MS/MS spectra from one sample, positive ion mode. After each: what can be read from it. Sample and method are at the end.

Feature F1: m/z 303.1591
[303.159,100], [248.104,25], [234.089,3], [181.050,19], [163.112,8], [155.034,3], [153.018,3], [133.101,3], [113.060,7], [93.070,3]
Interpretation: Ion formula C18H23O4+; adduct and structure open. Observed at 6.8 min.
Annotated peaks: 93.070 C7H9+; 113.060 C6H9O2+ (loss of C12H14O2); 133.101 C10H13+ (loss of C8H10O4); 153.018 C7H5O4+ (loss of C11H18); 155.034 C7H7O4+ (loss of C11H16); 163.112 C11H15O+ (loss of C7H8O3); 181.050 C9H9O4+ (loss of C9H14); 234.089 C13H14O4+•; 248.104 C14H16O4+•; 303.159 C18H23O4+ (precursor)

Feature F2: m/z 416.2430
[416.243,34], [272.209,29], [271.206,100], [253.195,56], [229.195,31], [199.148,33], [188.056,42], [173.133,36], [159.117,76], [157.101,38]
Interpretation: Likely formula C24H33NO5 ([M+H]+, ion C24H34NO5+). Observed at 6.8 min.
Annotated peaks: 157.101 C12H13+; 159.117 C12H15+; 173.133 C13H17+; 188.056 C7H10NO5+; 199.148 C15H19+; 229.195 C17H25+ (loss of C7H9NO5); 253.195 C19H25+ (loss of C5H9NO5); 271.206 C19H27O+ (loss of C5H7NO4); 416.243 C24H34NO5+ (precursor)

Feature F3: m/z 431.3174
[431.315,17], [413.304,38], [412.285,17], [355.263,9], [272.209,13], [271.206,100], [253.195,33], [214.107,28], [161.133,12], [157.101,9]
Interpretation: Likely formula C27H42O4 ([M+H]+, ion C27H43O4+). Likely class: Steroids and steroid derivatives. Observed at 6.8 min.
Annotated peaks: 157.101 C12H13+; 161.133 C12H17+; 253.195 C19H25+ (loss of C8H18O4); 271.206 C19H27O+ (loss of C8H16O3); 355.263 C24H35O2+ (loss of C3H8O2); 413.304 C27H41O3+ (loss of H2O); 431.315 C27H43O4+ (precursor)

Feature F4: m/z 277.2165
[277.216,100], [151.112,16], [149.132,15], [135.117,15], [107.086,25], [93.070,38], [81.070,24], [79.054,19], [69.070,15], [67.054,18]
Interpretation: Ion formula C18H29O2+; adduct and structure open. Observed at 6.8 min.
Annotated peaks: 67.054 C5H7+; 69.070 C5H9+; 79.054 C6H7+ (loss of C12H22O2); 81.070 C6H9+ (loss of C12H20O2); 93.070 C7H9+ (loss of C11H20O2); 107.086 C8H11+ (loss of C10H18O2); 135.117 C10H15+ (loss of C8H14O2); 149.132 C11H17+ (loss of C7H12O2); 151.112 C10H15O+ (loss of C8H14O); 277.216 C18H29O2+ (precursor)

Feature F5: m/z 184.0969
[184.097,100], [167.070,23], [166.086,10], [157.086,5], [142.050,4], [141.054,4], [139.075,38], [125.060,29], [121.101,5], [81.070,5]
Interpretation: Likely formula C9H13NO3 ([M+H]+, ion C9H14NO3+). Observed at 6.8 min.
Annotated peaks: 81.070 C6H9+ (loss of C3H5NO3); 125.060 C7H9O2+ (loss of C2H5NO); 139.075 C8H11O2+ (loss of CH3NO); 141.054 C7H9O3+ (loss of C2H5N); 142.050 C6H8NO3+ (loss of C3H6); 157.086 C8H13O3+ (loss of HCN); 166.086 C9H12NO2+ (loss of H2O); 167.070 C9H11O3+ (loss of NH3); 184.097 C9H14NO3+ (precursor)
Structure candidates for C9H13NO3 [M+H]+, most likely first: 3-Aipta, CC(=O)C1=C(O)C(C(C)C)NC1=O 0.15; none of these 0.85

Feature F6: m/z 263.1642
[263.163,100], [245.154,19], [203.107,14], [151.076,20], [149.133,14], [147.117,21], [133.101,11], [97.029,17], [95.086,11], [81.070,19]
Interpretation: Ion formula C16H23O3+; adduct and structure open. Observed at 6.9 min.
Annotated peaks: 81.070 C6H9+ (loss of C10H14O3); 95.086 C7H11+ (loss of C9H12O3); 97.029 C5H5O2+ (loss of C11H18O); 133.101 C10H13+ (loss of C6H10O3); 147.117 C11H15+ (loss of C5H8O3); 149.133 C11H17+ (loss of C5H6O3); 151.076 C9H11O2+ (loss of C7H12O); 203.107 C13H15O2+ (loss of C3H8O); 245.154 C16H21O2+ (loss of H2O); 263.163 C16H23O3+ (precursor)
Structure candidates for C16H24O4 [M+H-H2O]+, most likely first: CC1CCCC=CC2CC(O)CC2C(O)C=CC(=O)O1 0.28; none of these 0.72

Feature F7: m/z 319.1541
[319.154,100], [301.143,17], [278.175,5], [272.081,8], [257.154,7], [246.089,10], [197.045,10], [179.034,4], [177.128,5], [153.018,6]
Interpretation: Ion formula probably C18H23O5+. Observed at 6.9 min.
Annotated peaks: 153.018 C7H5O4+ (loss of C11H18O); 177.128 C12H17O+ (loss of C6H6O4); 179.034 C9H7O4+ (loss of C9H16O); 197.045 C9H9O5+ (loss of C9H14); 246.089 C14H14O4+•; 257.154 C17H21O2+ (loss of CH2O3); 301.143 C18H21O4+ (loss of H2O); 319.154 C18H23O5+ (precursor)

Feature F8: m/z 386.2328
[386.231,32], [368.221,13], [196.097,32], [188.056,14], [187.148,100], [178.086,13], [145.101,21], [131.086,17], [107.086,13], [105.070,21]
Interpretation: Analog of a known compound (CC=CC=CC1C=CC2CC(C)CCC2C1(C)C(=O)c1c(O)[nH]c(C(C)O)c1O); mass difference -14.0157, -CH2. So [M+H]+ of C23H31NO4. The scaffold is a hypothesis. Observed at 6.9 min.
Annotated peaks: 105.070 C8H9+; 107.086 C8H11+; 131.086 C10H11+; 145.101 C11H13+; 178.086 C10H12NO2+; 187.148 C14H19+ (loss of C9H13NO4); 196.097 C10H14NO3+ (loss of C13H18O); 368.221 C23H30NO3+ (loss of H2O); 386.231 C23H32NO4+ (precursor)

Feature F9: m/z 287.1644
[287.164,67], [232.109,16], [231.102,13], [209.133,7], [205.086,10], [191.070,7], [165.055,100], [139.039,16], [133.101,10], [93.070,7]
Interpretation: Ion formula C18H23O3+; adduct and structure open. Observed at 6.9 min.
Annotated peaks: 93.070 C7H9+ (loss of C11H14O3); 133.101 C10H13+ (loss of C8H10O3); 139.039 C7H7O3+ (loss of C11H16); 165.055 C9H9O3+ (loss of C9H14); 191.070 C11H11O3+ (loss of C7H12); 205.086 C12H13O3+ (loss of C6H10); 209.133 C16H17+ (loss of C2H6O3); 231.102 C14H15O3+ (loss of C4H8); 232.109 C14H16O3+•; 287.164 C18H23O3+ (precursor)

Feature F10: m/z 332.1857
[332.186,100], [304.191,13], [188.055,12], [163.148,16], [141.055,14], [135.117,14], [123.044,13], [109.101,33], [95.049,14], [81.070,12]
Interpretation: Ion formula C19H26NO4+; adduct and structure open. Observed at 6.9 min.
Annotated peaks: 81.070 C6H9+; 95.049 C6H7O+; 109.101 C8H13+; 123.044 C7H7O2+; 135.117 C10H15+ (loss of C9H11NO4); 141.055 C7H9O3+ (loss of C12H17NO); 163.148 C12H19+ (loss of C7H7NO4); 304.191 C18H26NO3+ (loss of CO); 332.186 C19H26NO4+ (precursor)

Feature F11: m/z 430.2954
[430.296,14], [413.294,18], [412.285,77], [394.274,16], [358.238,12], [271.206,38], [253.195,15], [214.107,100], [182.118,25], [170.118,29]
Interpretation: [M+H]+ of C26H39NO4; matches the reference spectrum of CCC(C)c1c(O)c(C(=O)C2C3C(C)CC(C)CC3C=CC2C2(C)OC2C)c(O)n1C. Observed at 6.9 min.
Annotated peaks: 170.118 C9H16NO2+; 182.118 C10H16NO2+; 214.107 C10H16NO4+; 358.238 C22H32NO3+ (loss of C4H8O); 394.274 C26H36NO2+ (loss of 2 H2O); 412.285 C26H38NO3+ (loss of H2O); 430.296 C26H40NO4+ (precursor)

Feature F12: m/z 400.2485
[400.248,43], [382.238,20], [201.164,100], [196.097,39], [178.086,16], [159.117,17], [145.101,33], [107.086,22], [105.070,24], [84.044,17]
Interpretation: C24H33NO4, [M+H]+: Altersetin or an isomer (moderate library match). CC=CC=CC1C=CC2CC(C)CCC2C1(C)C(O)=C1C(=O)C(C(C)O)N=C1O Could also be CC=CC=CC1C=CC2CC(C)CCC2C1(C)C(=O)c1c(O)[nH]c(C(C)O)c1O. (Organoheterocyclic compounds > Pyrrolines). Observed at 6.9 min.
Annotated peaks: 84.044 C4H6NO+; 105.070 C8H9+; 107.086 C8H11+; 145.101 C11H13+; 159.117 C12H15+; 178.086 C10H12NO2+; 196.097 C10H14NO3+; 201.164 C15H21+ (loss of C9H13NO4); 382.238 C24H32NO3+ (loss of H2O); 400.248 C24H34NO4+ (precursor)

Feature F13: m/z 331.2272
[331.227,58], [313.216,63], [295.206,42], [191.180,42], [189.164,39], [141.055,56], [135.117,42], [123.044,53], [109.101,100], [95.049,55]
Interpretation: Ion formula C21H31O3+; adduct and structure open. Likely class: Prenol lipids. Observed at 7.0 min.
Annotated peaks: 95.049 C6H7O+; 109.101 C8H13+; 123.044 C7H7O2+; 135.117 C10H15+ (loss of C11H16O3); 141.055 C7H9O3+ (loss of C14H22); 189.164 C14H21+ (loss of C7H10O3); 191.180 C14H23+ (loss of C7H8O3); 295.206 C21H27O+ (loss of 2 H2O); 313.216 C21H29O2+ (loss of H2O); 331.227 C21H31O3+ (precursor)

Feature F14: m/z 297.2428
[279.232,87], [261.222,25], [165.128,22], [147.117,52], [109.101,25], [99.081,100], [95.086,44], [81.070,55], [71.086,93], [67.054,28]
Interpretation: Ion formula C18H33O3+; adduct and structure open. Observed at 7.0 min.
Annotated peaks: 67.054 C5H7+; 71.086 C5H11+; 81.070 C6H9+; 95.086 C7H11+; 99.081 C6H11O+ (loss of C12H22O2); 109.101 C8H13+ (loss of C10H20O3); 147.117 C11H15+ (loss of C7H18O3); 165.128 C11H17O+ (loss of C7H16O2); 261.222 C18H29O+ (loss of 2 H2O); 279.232 C18H31O2+ (loss of H2O)

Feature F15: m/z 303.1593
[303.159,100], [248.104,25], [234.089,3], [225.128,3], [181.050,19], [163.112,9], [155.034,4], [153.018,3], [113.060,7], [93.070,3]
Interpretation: Likely formula C18H22O4 ([M+H]+, ion C18H23O4+). Observed at 7.0 min.
Annotated peaks: 93.070 C7H9+; 113.060 C6H9O2+ (loss of C12H14O2); 153.018 C7H5O4+ (loss of C11H18); 155.034 C7H7O4+ (loss of C11H16); 163.112 C11H15O+ (loss of C7H8O3); 181.050 C9H9O4+ (loss of C9H14); 225.128 C16H17O+ (loss of C2H6O3); 234.089 C13H14O4+•; 248.104 C14H16O4+•; 303.159 C18H23O4+ (precursor)
Structure candidates for C18H22O4 [M+H]+, most likely first: Solanapyrone A, COc1cc(C2C(C)C=CC3CCCCC32)oc(=O)c1C=O 0.15; prosolanapyrone III, CC=CC=CCCCCC=Cc1cc(OC)c(C=O)c(=O)o1 0.10; C=C1CCC(=C(C)C)CC1CC1=C(O)C(=O)C(OC)=CC1=O 0.04; none of these 0.71

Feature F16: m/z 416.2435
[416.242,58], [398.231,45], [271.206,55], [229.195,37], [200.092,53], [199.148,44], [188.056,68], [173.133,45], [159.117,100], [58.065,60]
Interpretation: Likely formula C24H33NO5 ([M+H]+, ion C24H34NO5+). Observed at 7.0 min.
Annotated peaks: 58.065 C3H8N+; 159.117 C12H15+; 173.133 C13H17+; 188.056 C7H10NO5+; 199.148 C15H19+; 200.092 C9H14NO4+; 229.195 C17H25+ (loss of C7H9NO5); 271.206 C19H27O+ (loss of C5H7NO4); 416.242 C24H34NO5+ (precursor)

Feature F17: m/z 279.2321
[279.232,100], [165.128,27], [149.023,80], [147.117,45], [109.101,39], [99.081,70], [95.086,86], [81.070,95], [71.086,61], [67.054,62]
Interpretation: Ion formula C18H31O2+; adduct and structure open. Likely class: Fatty Acyls. Observed at 7.0 min.
Annotated peaks: 67.054 C5H7+; 71.086 C5H11+; 81.070 C6H9+ (loss of C12H22O2); 95.086 C7H11+ (loss of C11H20O2); 99.081 C6H11O+ (loss of C12H20O); 109.101 C8H13+ (loss of C10H18O2); 147.117 C11H15+ (loss of C7H16O2); 165.128 C11H17O+ (loss of C7H14O); 279.232 C18H31O2+ (precursor)

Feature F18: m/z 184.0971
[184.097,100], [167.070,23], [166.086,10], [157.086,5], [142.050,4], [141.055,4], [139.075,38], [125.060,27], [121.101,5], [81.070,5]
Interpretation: Likely formula C9H13NO3 ([M+H]+, ion C9H14NO3+). Observed at 7.0 min.
Annotated peaks: 81.070 C6H9+ (loss of C3H5NO3); 125.060 C7H9O2+ (loss of C2H5NO); 139.075 C8H11O2+ (loss of CH3NO); 141.055 C7H9O3+ (loss of C2H5N); 142.050 C6H8NO3+ (loss of C3H6); 157.086 C8H13O3+ (loss of HCN); 166.086 C9H12NO2+ (loss of H2O); 167.070 C9H11O3+ (loss of NH3); 184.097 C9H14NO3+ (precursor)
Structure candidates for C9H13NO3 [M+H]+, most likely first: 3-Aipta, CC(=O)C1=C(O)C(C(C)C)NC1=O 0.15; none of these 0.85

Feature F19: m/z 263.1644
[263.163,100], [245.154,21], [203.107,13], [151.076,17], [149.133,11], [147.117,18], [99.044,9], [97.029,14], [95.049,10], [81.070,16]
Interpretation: Ion formula C16H23O3+; adduct and structure open. Observed at 7.0 min.
Annotated peaks: 81.070 C6H9+ (loss of C10H14O3); 95.049 C6H7O+ (loss of C10H16O2); 97.029 C5H5O2+ (loss of C11H18O); 99.044 C5H7O2+ (loss of C11H16O); 147.117 C11H15+ (loss of C5H8O3); 149.133 C11H17+ (loss of C5H6O3); 151.076 C9H11O2+ (loss of C7H12O); 203.107 C13H15O2+ (loss of C3H8O); 245.154 C16H21O2+ (loss of H2O); 263.163 C16H23O3+ (precursor)

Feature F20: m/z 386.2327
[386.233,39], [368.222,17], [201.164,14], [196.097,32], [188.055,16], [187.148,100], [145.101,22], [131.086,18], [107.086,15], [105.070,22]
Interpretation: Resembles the [M+H]+ spectrum of a known compound (CC=CC=CC1C=CC2CC(C)CCC2C1(C)C(=O)c1c(O)[nH]c(C(C)O)c1O, m/z 400.2482); the precursor differs by -CH2. Likely C23H31NO4, observed as [M+H]+. Probably one CH2 fewer (demethylated form or lower homolog); the site is not known. The formula is firmer than the structure. Observed at 7.1 min.
Annotated peaks: 105.070 C8H9+; 107.086 C8H11+; 131.086 C10H11+; 145.101 C11H13+; 187.148 C14H19+ (loss of C9H13NO4); 196.097 C10H14NO3+ (loss of C13H18O); 201.164 C15H21+ (loss of C8H11NO4); 368.222 C23H30NO3+ (loss of H2O); 386.233 C23H32NO4+ (precursor)

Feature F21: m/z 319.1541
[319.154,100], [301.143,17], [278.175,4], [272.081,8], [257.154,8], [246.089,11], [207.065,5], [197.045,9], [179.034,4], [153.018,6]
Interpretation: Likely formula C18H22O5 ([M+H]+, ion C18H23O5+). Observed at 7.1 min.
Annotated peaks: 153.018 C7H5O4+ (loss of C11H18O); 179.034 C9H7O4+ (loss of C9H16O); 197.045 C9H9O5+ (loss of C9H14); 207.065 C11H11O4+ (loss of C7H12O); 246.089 C14H14O4+•; 257.154 C17H21O2+ (loss of CH2O3); 301.143 C18H21O4+ (loss of H2O); 319.154 C18H23O5+ (precursor)

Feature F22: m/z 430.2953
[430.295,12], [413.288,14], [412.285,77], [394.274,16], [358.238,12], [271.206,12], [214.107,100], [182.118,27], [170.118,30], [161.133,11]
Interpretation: Level 2: C26H39NO4 | [M+H]+ | CCC(C)c1c(O)c(C(=O)C2C3C(C)CC(C)CC3C=CC2C2(C)OC2C)c(O)n1C. Observed at 7.1 min.
Annotated peaks: 161.133 C12H17+; 170.118 C9H16NO2+; 182.118 C10H16NO2+; 214.107 C10H16NO4+; 358.238 C22H32NO3+ (loss of C4H8O); 394.274 C26H36NO2+ (loss of 2 H2O); 412.285 C26H38NO3+ (loss of H2O); 430.295 C26H40NO4+ (precursor)

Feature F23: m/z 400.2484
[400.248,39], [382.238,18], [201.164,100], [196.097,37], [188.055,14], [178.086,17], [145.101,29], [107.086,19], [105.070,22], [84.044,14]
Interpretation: Altersetin, C24H33NO4, [M+H]+, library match (level 2). SMILES CC=CC=CC1C=CC2CC(C)CCC2C1(C)C(O)=C1C(=O)C(C(C)O)N=C1O Alternative with the same formula: CC=CC=CC1C=CC2CC(C)CCC2C1(C)C(=O)c1c(O)[nH]c(C(C)O)c1O. Compound class: Organoheterocyclic compounds > Pyrrolines. Observed at 7.1 min.
Annotated peaks: 84.044 C4H6NO+; 105.070 C8H9+; 107.086 C8H11+; 145.101 C11H13+; 178.086 C10H12NO2+; 196.097 C10H14NO3+; 201.164 C15H21+ (loss of C9H13NO4); 382.238 C24H32NO3+ (loss of H2O); 400.248 C24H34NO4+ (precursor)

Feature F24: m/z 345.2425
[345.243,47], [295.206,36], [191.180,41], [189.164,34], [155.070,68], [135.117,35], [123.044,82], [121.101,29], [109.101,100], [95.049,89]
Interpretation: Ion formula C22H33O3+; adduct and structure open. Likely class: Prenol lipids. Observed at 7.1 min.
Annotated peaks: 95.049 C6H7O+; 109.101 C8H13+; 121.101 C9H13+; 123.044 C7H7O2+; 135.117 C10H15+; 155.070 C8H11O3+ (loss of C14H22); 189.164 C14H21+ (loss of C8H12O3); 191.180 C14H23+ (loss of C8H10O3); 295.206 C21H27O+ (loss of CH6O2); 345.243 C22H33O3+ (precursor)

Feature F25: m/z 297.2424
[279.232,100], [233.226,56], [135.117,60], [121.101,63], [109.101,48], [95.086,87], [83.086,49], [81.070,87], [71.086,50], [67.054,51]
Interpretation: Ion formula C18H33O3+; adduct and structure open. Observed at 7.2 min.
Annotated peaks: 67.054 C5H7+; 71.086 C5H11+; 81.070 C6H9+; 83.086 C6H11+; 95.086 C7H11+; 109.101 C8H13+ (loss of C10H20O3); 121.101 C9H13+ (loss of C9H20O3); 135.117 C10H15+ (loss of C8H18O3); 233.226 C17H29+ (loss of CH2O2 + H2O); 279.232 C18H31O2+ (loss of H2O)

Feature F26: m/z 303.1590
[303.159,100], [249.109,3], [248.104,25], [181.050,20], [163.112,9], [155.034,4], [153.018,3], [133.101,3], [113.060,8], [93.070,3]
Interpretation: Ion formula C18H23O4+; adduct and structure open. Observed at 7.2 min.
Annotated peaks: 93.070 C7H9+; 113.060 C6H9O2+ (loss of C12H14O2); 133.101 C10H13+ (loss of C8H10O4); 153.018 C7H5O4+ (loss of C11H18); 155.034 C7H7O4+ (loss of C11H16); 163.112 C11H15O+ (loss of C7H8O3); 181.050 C9H9O4+ (loss of C9H14); 248.104 C14H16O4+•; 303.159 C18H23O4+ (precursor)

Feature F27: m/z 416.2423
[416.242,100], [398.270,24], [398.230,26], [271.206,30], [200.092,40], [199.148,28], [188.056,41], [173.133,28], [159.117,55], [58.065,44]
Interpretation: Likely formula C24H33NO5 ([M+H]+, ion C24H34NO5+). Observed at 7.2 min.
Annotated peaks: 58.065 C3H8N+; 159.117 C12H15+; 173.133 C13H17+; 188.056 C7H10NO5+; 199.148 C15H19+; 200.092 C9H14NO4+; 271.206 C19H27O+ (loss of C5H7NO4); 416.242 C24H34NO5+ (precursor)

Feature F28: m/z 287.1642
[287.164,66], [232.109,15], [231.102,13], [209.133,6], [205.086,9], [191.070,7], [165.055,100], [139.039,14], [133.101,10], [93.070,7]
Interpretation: Ion formula C18H23O3+; adduct and structure open. Observed at 7.2 min.
Annotated peaks: 93.070 C7H9+ (loss of C11H14O3); 133.101 C10H13+ (loss of C8H10O3); 139.039 C7H7O3+ (loss of C11H16); 165.055 C9H9O3+ (loss of C9H14); 191.070 C11H11O3+ (loss of C7H12); 205.086 C12H13O3+ (loss of C6H10); 209.133 C16H17+ (loss of C2H6O3); 231.102 C14H15O3+ (loss of C4H8); 232.109 C14H16O3+•; 287.164 C18H23O3+ (precursor)

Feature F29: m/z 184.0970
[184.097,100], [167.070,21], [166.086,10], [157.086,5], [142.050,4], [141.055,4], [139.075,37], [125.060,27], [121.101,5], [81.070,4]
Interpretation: Likely formula C9H13NO3 ([M+H]+, ion C9H14NO3+). Observed at 7.2 min.
Annotated peaks: 81.070 C6H9+ (loss of C3H5NO3); 125.060 C7H9O2+ (loss of C2H5NO); 139.075 C8H11O2+ (loss of CH3NO); 141.055 C7H9O3+ (loss of C2H5N); 142.050 C6H8NO3+ (loss of C3H6); 157.086 C8H13O3+ (loss of HCN); 166.086 C9H12NO2+ (loss of H2O); 167.070 C9H11O3+ (loss of NH3); 184.097 C9H14NO3+ (precursor)
Structure candidates for C9H13NO3 [M+H]+, most likely first: 3-Aipta, CC(=O)C1=C(O)C(C(C)C)NC1=O 0.15; none of these 0.85

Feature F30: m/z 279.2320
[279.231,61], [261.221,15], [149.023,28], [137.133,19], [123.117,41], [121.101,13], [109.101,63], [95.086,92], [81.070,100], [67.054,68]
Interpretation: Ion formula C18H31O2+; adduct and structure open. Likely class: Fatty Acyls. Observed at 7.2 min.
Annotated peaks: 67.054 C5H7+; 81.070 C6H9+ (loss of C12H22O2); 95.086 C7H11+ (loss of C11H20O2); 109.101 C8H13+ (loss of C10H18O2); 121.101 C9H13+ (loss of C9H18O2); 123.117 C9H15+ (loss of C9H16O2); 137.133 C10H17+ (loss of C8H14O2); 261.221 C18H29O+ (loss of H2O); 279.231 C18H31O2+ (precursor)

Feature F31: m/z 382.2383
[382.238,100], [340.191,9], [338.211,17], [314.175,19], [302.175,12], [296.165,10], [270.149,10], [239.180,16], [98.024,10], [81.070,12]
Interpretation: Ion formula C24H32NO3+; adduct and structure open. Observed at 7.2 min.
Annotated peaks: 81.070 C6H9+; 98.024 C4H4NO2+; 239.180 C18H23+ (loss of C6H9NO3); 270.149 C17H20NO2+ (loss of C7H12O); 296.165 C19H22NO2+ (loss of C5H10O); 302.175 C18H24NO3+ (loss of C6H8); 314.175 C19H24NO3+ (loss of C5H8); 338.211 C22H28NO2+ (loss of C2H4O); 340.191 C21H26NO3+ (loss of C3H6); 382.238 C24H32NO3+ (precursor)
Structure candidates for C24H33NO4 [M+H-H2O]+, most likely first: Altersetin, CC=CC=CC1C=CC2CC(C)CCC2C1(C)C(O)=C1C(=O)NC(C(C)O)C1=O 0.30; none of these 0.70

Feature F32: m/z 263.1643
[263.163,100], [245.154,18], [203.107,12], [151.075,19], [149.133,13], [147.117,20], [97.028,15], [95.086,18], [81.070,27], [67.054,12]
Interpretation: Ion formula C16H23O3+; adduct and structure open. Observed at 7.2 min.
Annotated peaks: 67.054 C5H7+ (loss of C11H16O3); 81.070 C6H9+ (loss of C10H14O3); 95.086 C7H11+ (loss of C9H12O3); 97.028 C5H5O2+ (loss of C11H18O); 147.117 C11H15+ (loss of C5H8O3); 149.133 C11H17+ (loss of C5H6O3); 151.075 C9H11O2+ (loss of C7H12O); 203.107 C13H15O2+ (loss of C3H8O); 245.154 C16H21O2+ (loss of H2O); 263.163 C16H23O3+ (precursor)
Structure candidates for C16H24O4 [M+H-H2O]+, most likely first: CC1CCCC=CC2CC(O)CC2C(O)C=CC(=O)O1 0.28; none of these 0.72

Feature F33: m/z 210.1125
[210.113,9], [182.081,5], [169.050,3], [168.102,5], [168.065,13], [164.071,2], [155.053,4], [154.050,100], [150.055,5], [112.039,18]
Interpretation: Ion formula C11H16NO3+; adduct and structure open. Observed at 7.2 min.
Annotated peaks: 112.039 C5H6NO2+ (loss of C6H10O); 150.055 C8H8NO2+ (loss of C3H8O); 154.050 C7H8NO3+ (loss of C4H8); 168.065 C8H10NO3+ (loss of C3H6); 168.102 C9H14NO2+ (loss of C2H2O); 182.081 C9H12NO3+ (loss of C2H4); 210.113 C11H16NO3+ (precursor)

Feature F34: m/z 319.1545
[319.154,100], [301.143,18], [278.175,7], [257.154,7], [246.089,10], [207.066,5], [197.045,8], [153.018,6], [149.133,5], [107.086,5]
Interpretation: Likely formula C18H22O5 ([M+H]+, ion C18H23O5+). Observed at 7.3 min.
Annotated peaks: 107.086 C8H11+; 149.133 C11H17+ (loss of C7H6O5); 153.018 C7H5O4+ (loss of C11H18O); 197.045 C9H9O5+ (loss of C9H14); 207.066 C11H11O4+ (loss of C7H12O); 246.089 C14H14O4+•; 257.154 C17H21O2+ (loss of CH2O3); 301.143 C18H21O4+ (loss of H2O); 319.154 C18H23O5+ (precursor)

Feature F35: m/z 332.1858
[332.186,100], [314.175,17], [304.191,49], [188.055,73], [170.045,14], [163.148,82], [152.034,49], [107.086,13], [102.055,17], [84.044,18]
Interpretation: Ion formula C19H26NO4+; adduct and structure open. Observed at 7.3 min.
Annotated peaks: 84.044 C4H6NO+; 102.055 C4H8NO2+; 107.086 C8H11+; 152.034 C7H6NO3+ (loss of C12H20O); 163.148 C12H19+ (loss of C7H7NO4); 170.045 C7H8NO4+ (loss of C12H18); 304.191 C18H26NO3+ (loss of CO); 314.175 C19H24NO3+ (loss of H2O); 332.186 C19H26NO4+ (precursor)

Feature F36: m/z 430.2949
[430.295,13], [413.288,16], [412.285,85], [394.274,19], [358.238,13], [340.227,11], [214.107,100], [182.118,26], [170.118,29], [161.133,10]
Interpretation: Level 2: C26H39NO4 | [M+H]+ | CCC(C)c1c(O)c(C(=O)C2C3C(C)CC(C)CC3C=CC2C2(C)OC2C)c(O)n1C. Observed at 7.3 min.
Annotated peaks: 161.133 C12H17+; 170.118 C9H16NO2+; 182.118 C10H16NO2+; 214.107 C10H16NO4+; 340.227 C22H30NO2+ (loss of C4H10O2); 358.238 C22H32NO3+ (loss of C4H8O); 394.274 C26H36NO2+ (loss of 2 H2O); 412.285 C26H38NO3+ (loss of H2O); 430.295 C26H40NO4+ (precursor)

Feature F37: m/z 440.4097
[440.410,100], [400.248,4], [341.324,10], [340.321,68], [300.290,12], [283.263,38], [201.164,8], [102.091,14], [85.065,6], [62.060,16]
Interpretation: Likely formula C27H53NO3 ([M+H]+, ion C27H54NO3+). Likely class: Fatty Acyls. Observed at 7.3 min.
Annotated peaks: 62.060 C2H8NO+; 85.065 C5H9O+; 102.091 C5H12NO+; 201.164 C15H21+; 283.263 C18H35O2+ (loss of C9H19NO); 300.290 C18H38NO2+ (loss of C9H16O); 340.321 C21H42NO2+ (loss of C6H12O); 440.410 C27H54NO3+ (precursor)
Structure candidates for C27H53NO3 [M+H]+, most likely first: CCCCCCCCCCCCCCCC(=O)OCCN1C(C)(C)CC(O)CC1(C)C (in silico) 0.20; none of these 0.80

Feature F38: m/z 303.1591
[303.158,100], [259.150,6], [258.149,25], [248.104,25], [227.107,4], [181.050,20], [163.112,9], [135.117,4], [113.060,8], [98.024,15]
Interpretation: Likely formula C18H22O4 ([M+H]+, ion C18H23O4+). Observed at 7.3 min.
Annotated peaks: 113.060 C6H9O2+ (loss of C12H14O2); 135.117 C10H15+ (loss of C8H8O4); 163.112 C11H15O+ (loss of C7H8O3); 181.050 C9H9O4+ (loss of C9H14); 227.107 C15H15O2+ (loss of C3H8O2); 248.104 C14H16O4+•; 303.158 C18H23O4+ (precursor)
Structure candidates for C18H22O4 [M+H]+, most likely first: prosolanapyrone III, CC=CC=CCCCCC=Cc1cc(OC)c(C=O)c(=O)o1 0.21; C=C1CCC(=C(C)C)CC1CC1=C(O)C(=O)C(OC)=CC1=O 0.09; Solanapyrone A, COc1cc(C2C(C)C=CC3CCCCC32)oc(=O)c1C=O 0.07; none of these 0.63

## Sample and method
Source: Alternaria
Acquired on: Q Exactive
Run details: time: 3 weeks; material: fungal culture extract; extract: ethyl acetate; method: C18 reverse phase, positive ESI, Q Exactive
Title: Chemical and Genetic Fungal Diversity
Repository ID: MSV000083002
